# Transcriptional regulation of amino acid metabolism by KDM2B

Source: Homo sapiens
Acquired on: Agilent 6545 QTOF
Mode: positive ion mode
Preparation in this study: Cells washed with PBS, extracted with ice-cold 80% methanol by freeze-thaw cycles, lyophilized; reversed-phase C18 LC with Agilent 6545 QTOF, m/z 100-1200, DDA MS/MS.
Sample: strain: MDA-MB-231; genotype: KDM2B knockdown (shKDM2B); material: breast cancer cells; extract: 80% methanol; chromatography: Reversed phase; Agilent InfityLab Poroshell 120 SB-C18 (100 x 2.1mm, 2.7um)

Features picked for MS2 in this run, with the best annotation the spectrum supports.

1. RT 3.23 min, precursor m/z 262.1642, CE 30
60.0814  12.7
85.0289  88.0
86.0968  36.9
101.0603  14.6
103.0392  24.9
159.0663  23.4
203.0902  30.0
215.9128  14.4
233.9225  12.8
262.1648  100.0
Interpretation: [M+H]+ of CAR 5:0;O, C12H23NO5 (rule-based lipid annotation).
Fragment ions: m/z 60.0814 C3H10N+; m/z 85.0289 C4H5O2+; m/z 86.0968 C5H12N+; m/z 101.0603 C5H9O2+; m/z 103.0392 C4H7O3+; m/z 159.0663 C7H11O4+; m/z 262.1648 precursor

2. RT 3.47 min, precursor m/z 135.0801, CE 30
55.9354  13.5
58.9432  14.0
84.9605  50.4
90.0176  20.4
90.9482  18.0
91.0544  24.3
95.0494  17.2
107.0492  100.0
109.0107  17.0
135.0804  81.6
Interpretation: Composition C9H11O+; not identified further.
Fragment ions: m/z 91.0544 C7H7+ loss of C2H4O; m/z 95.0494 C6H7O+ loss of C3H4; m/z 107.0492 C7H7O+ loss of C2H4; m/z 135.0804 precursor

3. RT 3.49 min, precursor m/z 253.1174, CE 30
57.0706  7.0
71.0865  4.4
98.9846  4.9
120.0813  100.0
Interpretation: Ion formula probably C12H17N2O4+.
Fragment ions: m/z 57.0706 C4H9+; m/z 71.0865 C5H11+; m/z 120.0813 C8H10N+
Candidates for C12H16N2O4 [M+H]+, with the chance of each: H-Phe-Ser-OH, NC(Cc1ccccc1)C(=O)NC(CO)C(=O)O (0.13); something else (0.87)

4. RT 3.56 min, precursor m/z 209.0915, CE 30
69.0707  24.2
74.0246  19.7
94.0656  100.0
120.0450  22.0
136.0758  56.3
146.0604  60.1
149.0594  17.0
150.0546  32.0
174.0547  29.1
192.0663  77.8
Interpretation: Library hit: Kynurenine; C10H12N2O3; [M+H]+; Nc1ccccc1C(=O)CC(N)C(=O)O. Class: Organic oxygen compounds / Organooxygen compounds.
Fragment ions: m/z 74.0246 C2H4NO2+; m/z 94.0656 C6H8N+ (*c1ccccc1N); m/z 120.0450 C7H6NO+ (*C(=O)c1ccccc1N); m/z 136.0758 C8H10NO+ (*CC(=O)c1ccccc1N); m/z 146.0604 C9H8NO+ loss of CH5NO2; m/z 150.0546 C8H8NO2+ loss of C2H5NO; m/z 174.0547 C10H8NO2+ loss of H2O + NH3; m/z 192.0663 C10H10NO3+ loss of NH3

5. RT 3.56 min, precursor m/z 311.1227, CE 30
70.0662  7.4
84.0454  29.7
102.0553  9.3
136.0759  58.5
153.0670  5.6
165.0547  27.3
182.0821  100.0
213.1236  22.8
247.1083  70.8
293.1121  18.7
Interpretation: [M+H]+ of alpha-Glutamyl-Tyrosine (C14H18N2O6); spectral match. NC(CCC(=O)O)C(O)=NC(Cc1ccc(O)cc1)C(=O)O.
Fragment ions: m/z 84.0454 C4H6NO+; m/z 102.0553 C4H8NO2+ (*C(N)CCC(=O)O); m/z 136.0759 C8H10NO+ tyrosine immonium; m/z 153.0670 C7H9N2O2+; m/z 165.0547 C9H9O3+ (*C(Cc1ccc(O)cc1)C(=O)O); m/z 182.0821 C9H12NO3+; m/z 247.1083 C13H15N2O3+ loss of CH2O2 + H2O

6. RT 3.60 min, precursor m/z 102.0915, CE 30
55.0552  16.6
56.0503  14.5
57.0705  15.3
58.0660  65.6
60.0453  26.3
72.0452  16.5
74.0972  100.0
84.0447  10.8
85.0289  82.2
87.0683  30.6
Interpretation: Composition C5H12NO+; not identified further.
Fragment ions: m/z 55.0552 C4H7+ loss of CH5NO; m/z 56.0503 C3H6N+ loss of C2H6O; m/z 57.0705 C4H9+ loss of CH3NO; m/z 58.0660 C3H8N+ loss of C2H4O; m/z 60.0453 C2H6NO+ loss of C3H6; m/z 72.0452 C3H6NO+ loss of C2H6; m/z 74.0972 C4H12N+ loss of CO

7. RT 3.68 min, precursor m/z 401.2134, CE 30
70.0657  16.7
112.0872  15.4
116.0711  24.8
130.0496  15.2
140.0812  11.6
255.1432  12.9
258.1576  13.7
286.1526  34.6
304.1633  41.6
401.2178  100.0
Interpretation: C16H29N6O6+; most likely C16H28N6O6 as [M+H]+. No structure assigned.
Fragment ions: m/z 70.0657 C4H8N+; m/z 112.0872 C5H10N3+; m/z 116.0711 C5H10NO2+; m/z 130.0496 C5H8NO3+; m/z 258.1576 C10H20N5O3+; m/z 286.1526 C11H20N5O4+; m/z 304.1633 C11H22N5O5+ loss of C5H7NO; m/z 401.2178 precursor

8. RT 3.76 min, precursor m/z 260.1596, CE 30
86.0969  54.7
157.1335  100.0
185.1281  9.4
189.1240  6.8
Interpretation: C11H22N3O4+; most likely C11H21N3O4 as [M+H]+. No structure assigned.
Fragment ions: m/z 86.0969 C5H12N+; m/z 157.1335 C8H17N2O+; m/z 189.1240 C8H17N2O3+ loss of C3H5NO
Candidates for C11H21N3O4 [M+H]+, with the chance of each: Ala-Leu-Gly, CC(C)CC(NC(=O)C(C)N)C(=O)NCC(=O)O (0.34); Ala-Ile-Gly, CCC(C)C(NC(=O)C(C)N)C(=O)NCC(=O)O (0.07); something else (0.59)

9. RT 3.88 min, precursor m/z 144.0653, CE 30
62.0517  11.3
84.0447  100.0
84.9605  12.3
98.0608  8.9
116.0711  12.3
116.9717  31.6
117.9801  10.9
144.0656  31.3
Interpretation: Composition C6H10NO3+; not identified further.
Fragment ions: m/z 84.0447 C4H6NO+ loss of C2H4O2; m/z 98.0608 C5H8NO+ loss of CH2O2; m/z 116.0711 C5H10NO2+ loss of CO; m/z 144.0656 precursor
Candidates, with the chance of each: Methyl L-pyroglutamate, COC(=O)C1CCC(O)=N1 as [M+H]+ (0.36); Glutamic acid gamma methyl ester, COC(=O)CCC(N)C(=O)O as [M+H-H2O]+ (0.05); methyl glutamate, COC(=O)C(N)CCC(=O)O as [M+H-H2O]+ (0.04); something else (0.55)

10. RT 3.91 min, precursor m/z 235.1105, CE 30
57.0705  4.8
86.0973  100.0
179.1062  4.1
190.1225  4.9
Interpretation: C9H19N2O3S+; most likely C9H18N2O3S as [M+H]+. No structure assigned. Likely class: Carboxylic acids and derivatives.
Fragment ions: m/z 57.0705 C4H9+; m/z 86.0973 C5H12N+
Candidates for C9H18N2O3S [M+H]+, with the chance of each: leucylcysteine, CC(C)CC(N)C(=O)NC(CS)C(=O)O (0.19); something else (0.81)

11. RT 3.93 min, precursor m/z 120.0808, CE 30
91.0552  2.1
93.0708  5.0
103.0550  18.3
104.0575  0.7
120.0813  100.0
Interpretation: Composition C8H10N+; not identified further. Possibly formed in the source.
Fragment ions: m/z 91.0552 C7H7+ loss of CH3N; m/z 93.0708 C7H9+ loss of HCN; m/z 103.0550 C8H7+ loss of NH3; m/z 120.0813 precursor

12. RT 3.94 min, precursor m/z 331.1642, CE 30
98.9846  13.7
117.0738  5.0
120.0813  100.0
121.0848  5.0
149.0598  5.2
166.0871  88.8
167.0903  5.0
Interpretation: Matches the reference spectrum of Phenylalanine. Formula C9H11NO2, ion [2M+H]+, structure OC(=O)C(N)Cc1ccccc1.
Fragment ions: m/z 120.0813 C8H10N+ phenylalanine immonium; m/z 149.0598 C9H9O2+ (*C(Cc1ccccc1)C(=O)O); m/z 166.0871 C9H12NO2+

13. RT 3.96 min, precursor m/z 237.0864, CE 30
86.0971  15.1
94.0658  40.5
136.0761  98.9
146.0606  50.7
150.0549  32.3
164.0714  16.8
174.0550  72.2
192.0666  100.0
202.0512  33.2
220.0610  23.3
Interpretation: Formula C11H12N2O4, ion [M+H]+. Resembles Formylkynurenine (NC(CC(=O)c1ccccc1NC=O)C(=O)O) but not peak for peak; possibly an isomer. Belongs to Organic oxygen compounds > Organooxygen compounds.
Fragment ions: m/z 94.0658 C6H8N+; m/z 136.0761 C8H10NO+; m/z 146.0606 C9H8NO+ loss of C2H5NO3; m/z 150.0549 C8H8NO2+ loss of C3H5NO2; m/z 164.0714 C9H10NO2+ loss of C2H3NO2; m/z 174.0550 C10H8NO2+ loss of CH5NO2; m/z 192.0666 C10H10NO3+ loss of CH3NO; m/z 202.0512 C11H8NO3+ loss of H2O + NH3; m/z 220.0610 C11H10NO4+ loss of NH3

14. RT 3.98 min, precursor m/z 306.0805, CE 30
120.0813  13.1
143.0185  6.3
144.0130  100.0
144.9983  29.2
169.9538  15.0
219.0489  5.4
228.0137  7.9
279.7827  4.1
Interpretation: Not annotated.

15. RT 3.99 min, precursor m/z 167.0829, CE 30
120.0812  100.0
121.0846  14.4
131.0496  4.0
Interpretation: Unknown.

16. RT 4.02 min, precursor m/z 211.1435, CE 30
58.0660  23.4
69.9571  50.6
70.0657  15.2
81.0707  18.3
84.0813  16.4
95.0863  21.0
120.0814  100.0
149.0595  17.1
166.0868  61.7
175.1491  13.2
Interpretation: Composition C11H19N2O2+; not identified further.
Fragment ions: m/z 58.0660 C3H8N+; m/z 70.0657 C4H8N+; m/z 81.0707 C6H9+; m/z 84.0813 C5H10N+; m/z 95.0863 C7H11+; m/z 120.0814 C8H10N+ loss of C3H9NO2; m/z 166.0868 C9H12NO2+ loss of C2H7N

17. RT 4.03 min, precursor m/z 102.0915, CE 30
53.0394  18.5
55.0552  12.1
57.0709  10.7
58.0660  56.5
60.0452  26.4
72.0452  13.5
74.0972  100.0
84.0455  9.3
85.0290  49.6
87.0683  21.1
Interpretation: Composition C5H12NO+; not identified further.
Fragment ions: m/z 53.0394 C4H5+ loss of CH7NO; m/z 55.0552 C4H7+ loss of CH5NO; m/z 57.0709 C4H9+ loss of CH3NO; m/z 58.0660 C3H8N+ loss of C2H4O; m/z 60.0452 C2H6NO+ loss of C3H6; m/z 72.0452 C3H6NO+ loss of C2H6; m/z 74.0972 C4H12N+ loss of CO

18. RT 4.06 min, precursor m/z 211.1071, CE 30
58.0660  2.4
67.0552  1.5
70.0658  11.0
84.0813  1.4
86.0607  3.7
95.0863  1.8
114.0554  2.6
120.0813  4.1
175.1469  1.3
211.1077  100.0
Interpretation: C10H15N2O3+; most likely C10H14N2O3 as [M+H]+. No structure assigned. Likely class: Carboxylic acids and derivatives.
Fragment ions: m/z 58.0660 C3H8N+; m/z 67.0552 C5H7+; m/z 70.0658 C4H8N+; m/z 84.0813 C5H10N+; m/z 86.0607 C4H8NO+; m/z 95.0863 C7H11+; m/z 114.0554 C5H8NO2+ loss of C5H7NO; m/z 120.0813 C8H10N+ loss of C2H5NO3; m/z 211.1077 precursor
Candidates for C10H14N2O3 [M+H]+, with the chance of each: Cyclic-Pro-hyp, O=C1C2CC(O)CN2C(=O)C2CCCN12 (0.41); something else (0.59)

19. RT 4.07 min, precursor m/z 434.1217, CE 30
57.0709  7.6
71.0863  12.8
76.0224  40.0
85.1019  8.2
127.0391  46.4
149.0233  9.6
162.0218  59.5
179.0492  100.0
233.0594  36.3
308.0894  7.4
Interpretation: C16H24N3O9S+; most likely C16H23N3O9S as [M+H]+. No structure assigned. Likely class: Carboxylic acids and derivatives.
Fragment ions: m/z 57.0709 C4H9+; m/z 71.0863 C5H11+; m/z 76.0224 C2H6NS+; m/z 85.1019 C6H13+; m/z 127.0391 C6H7O3+; m/z 149.0233 C8H5O3+; m/z 233.0594 C8H13N2O4S+; m/z 308.0894 C13H14N3O6+

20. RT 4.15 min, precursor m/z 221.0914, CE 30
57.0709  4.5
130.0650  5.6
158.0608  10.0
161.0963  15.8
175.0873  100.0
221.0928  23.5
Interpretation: C11H13N2O3+; most likely C11H12N2O3 as [M+H]+. No structure assigned.
Fragment ions: m/z 57.0709 C4H9+; m/z 130.0650 C9H8N+ loss of C2H5NO3; m/z 158.0608 C10H8NO+ loss of CH5NO2; m/z 175.0873 C10H11N2O+ loss of CH2O2; m/z 221.0928 precursor
Candidates for C11H12N2O3 [M+H]+, with the chance of each: Oxindolylalanine, NC(CC1C(=O)Nc2ccccc21)C(=O)O (0.36); O=C(O)C1CC2c3ccccc3NOC2N1 (0.04); 2-(3-amino-2-oxo-3,4-dihydro-1H-quinolin-4-yl)acetic acid, NC1C(=O)Nc2ccccc2C1CC(=O)O (0.04); O=C(O)C1CC2(O)c3ccccc3NC2N1 (0.03); something else (0.53)

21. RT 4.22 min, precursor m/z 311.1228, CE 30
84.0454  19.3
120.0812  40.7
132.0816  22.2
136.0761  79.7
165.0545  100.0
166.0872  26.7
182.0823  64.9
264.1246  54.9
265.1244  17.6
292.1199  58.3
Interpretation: Glutamyltyrosine, NC(CCC(=O)NC(Cc1ccc(O)cc1)C(=O)O)C(=O)O or a close isomer (C14H18N2O6, [M+H]+). Likely class: Carboxylic acids and derivatives.
Fragment ions: m/z 84.0454 C4H6NO+; m/z 120.0812 C8H10N+; m/z 132.0816 C9H10N+; m/z 136.0761 C8H10NO+; m/z 165.0545 C9H9O3+; m/z 166.0872 C9H12NO2+; m/z 182.0823 C9H12NO3+
Candidates for C14H18N2O6 [M+H]+, with the chance of each: Glutamyltyrosine, NC(CCC(=O)NC(Cc1ccc(O)cc1)C(=O)O)C(=O)O (0.30); NC(=O)CCC(NC(Cc1ccc(O)cc1)C(=O)O)C(=O)O (0.12); something else (0.58)

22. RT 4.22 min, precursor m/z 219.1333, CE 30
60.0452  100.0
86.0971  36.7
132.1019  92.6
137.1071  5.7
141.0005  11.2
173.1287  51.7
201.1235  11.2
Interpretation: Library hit: Serylleucine; C9H18N2O4; [M+H]+; CC(C)CC(NC(=O)C(N)CO)C(=O)O. A positional isomer or stereoisomer could give the same spectrum. Belongs to Organic acids and derivatives / Carboxylic acids and derivatives.
Fragment ions: m/z 60.0452 C2H6NO+; m/z 86.0971 C5H12N+; m/z 132.1019 C6H14NO2+ loss of C3H5NO2; m/z 173.1287 C8H17N2O2+ loss of CH2O2; m/z 201.1235 C9H17N2O3+ loss of H2O

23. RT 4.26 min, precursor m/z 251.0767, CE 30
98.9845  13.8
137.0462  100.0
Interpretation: Composition C10H11N4O4+; not identified further.
Fragment ions: m/z 137.0462 C5H5N4O+
Candidates, with the chance of each: Inosine, O=c1nc[nH]c2c1ncn2C1OC(CO)C(O)C1O as [M+H-H2O]+ (0.30); O=c1[nH]cnc2c1ncn2C1OC(CO)=CC1O as [M+H]+ (0.07); something else (0.63)

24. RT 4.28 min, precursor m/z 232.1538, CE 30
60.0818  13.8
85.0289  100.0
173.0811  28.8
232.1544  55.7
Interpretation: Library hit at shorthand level: CAR 4:0 | C11H21NO4 | [M+H]+. The spectrum gives chain length, not branching or attachment site.
Fragment ions: m/z 60.0818 C3H10N+; m/z 85.0289 C4H5O2+; m/z 173.0811 C8H13O4+ loss of C3H9N; m/z 232.1544 precursor

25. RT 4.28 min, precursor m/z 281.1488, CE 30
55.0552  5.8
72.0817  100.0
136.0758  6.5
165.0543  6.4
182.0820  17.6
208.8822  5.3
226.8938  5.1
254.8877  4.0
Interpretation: Level 2: Val-Tyr | C14H20N2O4 | [M+H]+ | CC(C)C(N)C(=O)NC(Cc1ccc(O)cc1)C(=O)O Stereochemistry is not determined.
Fragment ions: m/z 55.0552 C4H7+; m/z 72.0817 C4H10N+ valine immonium; m/z 136.0758 C8H10NO+ tyrosine immonium; m/z 165.0543 C9H9O3+ (*C(Cc1ccc(O)cc1)C(=O)O); m/z 182.0820 C9H12NO3+ (*NC(Cc1ccc(O)cc1)C(=O)O)

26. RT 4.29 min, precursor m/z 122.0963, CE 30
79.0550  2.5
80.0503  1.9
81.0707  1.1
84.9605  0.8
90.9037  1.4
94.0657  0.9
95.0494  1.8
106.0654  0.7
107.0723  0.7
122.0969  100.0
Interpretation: Composition C8H12N+; not identified further.
Fragment ions: m/z 79.0550 C6H7+ loss of C2H5N; m/z 80.0503 C5H6N+ loss of C3H6; m/z 81.0707 C6H9+ loss of C2H3N; m/z 94.0657 C6H8N+ loss of C2H4; m/z 106.0654 C7H8N+ loss of CH4; m/z 122.0969 precursor

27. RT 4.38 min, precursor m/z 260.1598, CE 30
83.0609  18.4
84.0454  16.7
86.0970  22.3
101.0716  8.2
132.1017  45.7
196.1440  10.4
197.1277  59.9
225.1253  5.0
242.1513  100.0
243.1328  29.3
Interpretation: C11H22N3O4+; most likely C11H21N3O4 as [M+H]+. No structure assigned. Likely class: Carboxylic acids and derivatives.
Fragment ions: m/z 83.0609 C4H7N2+; m/z 84.0454 C4H6NO+; m/z 86.0970 C5H12N+; m/z 101.0716 C4H9N2O+; m/z 132.1017 C6H14NO2+; m/z 242.1513 C11H20N3O3+ loss of H2O
Candidates for C11H21N3O4 [M+H]+, with the chance of each: Gln-Ile, CCC(C)C(NC(=O)C(N)CCC(N)=O)C(=O)O (0.10); Gln-Leu, CC(C)CC(NC(=O)C(N)CCC(N)=O)C(=O)O (0.06); something else (0.84)

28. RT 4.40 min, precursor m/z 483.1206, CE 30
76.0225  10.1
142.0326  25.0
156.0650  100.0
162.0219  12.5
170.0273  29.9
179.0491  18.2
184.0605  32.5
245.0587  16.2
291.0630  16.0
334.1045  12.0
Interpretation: C16H27N4O9S2+; most likely C16H26N4O9S2 as [M+H]+. No structure assigned. Likely class: Carboxylic acids and derivatives.
Fragment ions: m/z 76.0225 C2H6NS+; m/z 142.0326 C6H8NOS+; m/z 156.0650 C5H8N4O2+•; m/z 170.0273 C7H8NO2S+; m/z 184.0605 C8H10NO4+; m/z 334.1045 C15H16N3O6+
Candidates for C16H26N4O9S2 [M+H]+, with the chance of each: CC(NC(CCC(=O)NC(CS)C(=O)NCC(=O)O)C(=O)O)C(=O)NC(CS)C(=O)O (in silico) (0.22); something else (0.78)

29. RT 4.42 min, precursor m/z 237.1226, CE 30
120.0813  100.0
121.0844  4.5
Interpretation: C12H17N2O3+; most likely C12H16N2O3 as [M+H]+. No structure assigned. Likely class: Carboxylic acids and derivatives.
Fragment ions: m/z 120.0813 C8H10N+

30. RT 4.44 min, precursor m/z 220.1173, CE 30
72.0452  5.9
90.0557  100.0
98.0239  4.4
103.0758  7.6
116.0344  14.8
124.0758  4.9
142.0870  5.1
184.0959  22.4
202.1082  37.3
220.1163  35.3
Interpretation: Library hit: pantothenic acid; C9H17NO5; [M+H]+; CC(C)(CO)C(O)C(=O)NCCC(=O)O.
Fragment ions: m/z 72.0452 C3H6NO+; m/z 90.0557 C3H8NO2+; m/z 98.0239 C4H4NO2+; m/z 103.0758 C5H11O2+ (*C(O)C(C)(C)CO); m/z 116.0344 C4H6NO3+ (*C(=O)NCCC(=O)O); m/z 124.0758 C7H10NO+ loss of C2H8O4; m/z 142.0870 C7H12NO2+ loss of C2H6O3; m/z 202.1082 C9H16NO4+ loss of H2O; m/z 220.1163 precursor

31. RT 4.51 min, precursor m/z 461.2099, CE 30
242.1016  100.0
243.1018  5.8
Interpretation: Composition C18H34N2NaO10+; not identified further.
Fragment ions: m/z 242.1016 C9H17NNaO5+; m/z 243.1018 C15H15O3+

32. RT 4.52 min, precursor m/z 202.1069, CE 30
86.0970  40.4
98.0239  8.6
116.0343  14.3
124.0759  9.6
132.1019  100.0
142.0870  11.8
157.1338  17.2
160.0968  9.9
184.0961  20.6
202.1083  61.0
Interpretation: Composition C9H16NO4+; not identified further. Likely class: Carboxylic acids and derivatives.
Fragment ions: m/z 86.0970 C5H12N+; m/z 98.0239 C4H4NO2+; m/z 116.0343 C4H6NO3+ loss of C5H10O; m/z 124.0759 C7H10NO+ loss of C2H6O3; m/z 132.1019 C6H14NO2+ loss of C3H2O2; m/z 142.0870 C7H12NO2+ loss of C2H4O2; m/z 160.0968 C7H14NO3+ loss of C2H2O; m/z 202.1083 precursor

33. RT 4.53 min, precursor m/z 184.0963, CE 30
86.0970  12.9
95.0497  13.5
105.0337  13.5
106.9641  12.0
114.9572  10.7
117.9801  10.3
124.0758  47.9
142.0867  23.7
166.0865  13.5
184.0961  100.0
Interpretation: Composition C9H14NO3+; not identified further.
Fragment ions: m/z 86.0970 C5H12N+ loss of C4H2O3; m/z 95.0497 C6H7O+ loss of C3H7NO2; m/z 105.0337 C7H5O+ loss of C2H9NO2; m/z 124.0758 C7H10NO+ loss of C2H4O2; m/z 142.0867 C7H12NO2+ loss of C2H2O; m/z 166.0865 C9H12NO2+ loss of H2O; m/z 184.0961 precursor

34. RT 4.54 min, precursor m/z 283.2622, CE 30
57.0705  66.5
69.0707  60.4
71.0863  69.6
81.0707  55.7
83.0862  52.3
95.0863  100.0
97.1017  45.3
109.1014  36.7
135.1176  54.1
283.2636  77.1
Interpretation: Composition C18H35O2+; not identified further. Likely class: Fatty Acyls.
Fragment ions: m/z 57.0705 C4H9+; m/z 69.0707 C5H9+; m/z 71.0863 C5H11+; m/z 81.0707 C6H9+; m/z 83.0862 C6H11+; m/z 95.0863 C7H11+; m/z 97.1017 C7H13+; m/z 109.1014 C8H13+; m/z 135.1176 C10H15+; m/z 283.2636 precursor

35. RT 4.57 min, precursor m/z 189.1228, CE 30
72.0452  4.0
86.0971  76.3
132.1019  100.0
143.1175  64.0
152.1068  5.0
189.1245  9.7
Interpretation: C8H17N2O3+; most likely C8H16N2O3 as [M+H]+. No structure assigned. Likely class: Carboxylic acids and derivatives.
Fragment ions: m/z 72.0452 C3H6NO+; m/z 86.0971 C5H12N+; m/z 132.1019 C6H14NO2+ loss of C2H3NO; m/z 143.1175 C7H15N2O+ loss of CH2O2; m/z 189.1245 precursor
Candidates for C8H16N2O3 [M+H]+, with the chance of each: Gly-Ile, CCC(C)C(NC(=O)CN)C(=O)O (0.15); Gly-Leu, CC(C)CC(NC(=O)CN)C(=O)O (0.12); something else (0.73)

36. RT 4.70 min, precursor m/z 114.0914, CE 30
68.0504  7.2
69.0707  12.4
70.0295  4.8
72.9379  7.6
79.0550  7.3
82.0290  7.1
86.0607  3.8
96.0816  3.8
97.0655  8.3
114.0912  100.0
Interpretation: C6H12NO+; most likely C6H11NO as [M+H]+. No structure assigned. Likely class: Carboxylic acids and derivatives.
Fragment ions: m/z 68.0504 C4H6N+ loss of C2H6O; m/z 69.0707 C5H9+ loss of CH3NO; m/z 70.0295 C3H4NO+ loss of C3H8; m/z 79.0550 C6H7+ loss of H2O + NH3; m/z 86.0607 C4H8NO+ loss of C2H4; m/z 96.0816 C6H10N+ loss of H2O; m/z 97.0655 C6H9O+ loss of NH3; m/z 114.0912 precursor
Candidates, with the chance of each: Caprolactam, OC1=NCCCCC1 as [M+H]+ (0.48); Leucine, CC(C)CC(N)C(=O)O as [M+H-H2O]+ (0.15); 2-iminohexanal, CCCCC(=N)C=O as [M+H]+ (0.04); something else (0.33)

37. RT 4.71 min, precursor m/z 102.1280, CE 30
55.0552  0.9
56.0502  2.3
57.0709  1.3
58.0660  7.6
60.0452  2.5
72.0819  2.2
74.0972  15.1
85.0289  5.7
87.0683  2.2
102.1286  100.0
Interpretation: C6H16N+; most likely C6H15N as [M+H]+. No structure assigned. Likely class: Organonitrogen compounds.
Fragment ions: m/z 55.0552 C4H7+ loss of C2H9N; m/z 57.0709 C4H9+ loss of C2H7N; m/z 58.0660 C3H8N+ loss of C3H8; m/z 72.0819 C4H10N+ loss of C2H6; m/z 74.0972 C4H12N+ loss of C2H4; m/z 102.1286 precursor
Candidates for C6H15N [M+H]+, with the chance of each: Triethylamine, CCN(CC)CC (0.52); hexylamine, CCCCCCN (0.05); something else (0.43)

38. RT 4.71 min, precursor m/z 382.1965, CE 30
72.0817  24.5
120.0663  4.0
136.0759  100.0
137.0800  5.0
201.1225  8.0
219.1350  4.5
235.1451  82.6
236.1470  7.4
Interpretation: C18H28N3O6+; most likely C18H27N3O6 as [M+H]+. No structure assigned. Likely class: Polypeptides.
Fragment ions: m/z 72.0817 C4H10N+; m/z 120.0663 C4H10NO3+; m/z 136.0759 C8H10NO+; m/z 219.1350 C9H19N2O4+; m/z 235.1451 C13H19N2O2+
Candidates for C18H27N3O6 [M+H]+, with the chance of each: Tyr-Val-Thr, CC(C)C(NC(=O)C(N)Cc1ccc(O)cc1)C(=O)NC(C(=O)O)C(C)O (0.48); something else (0.52)
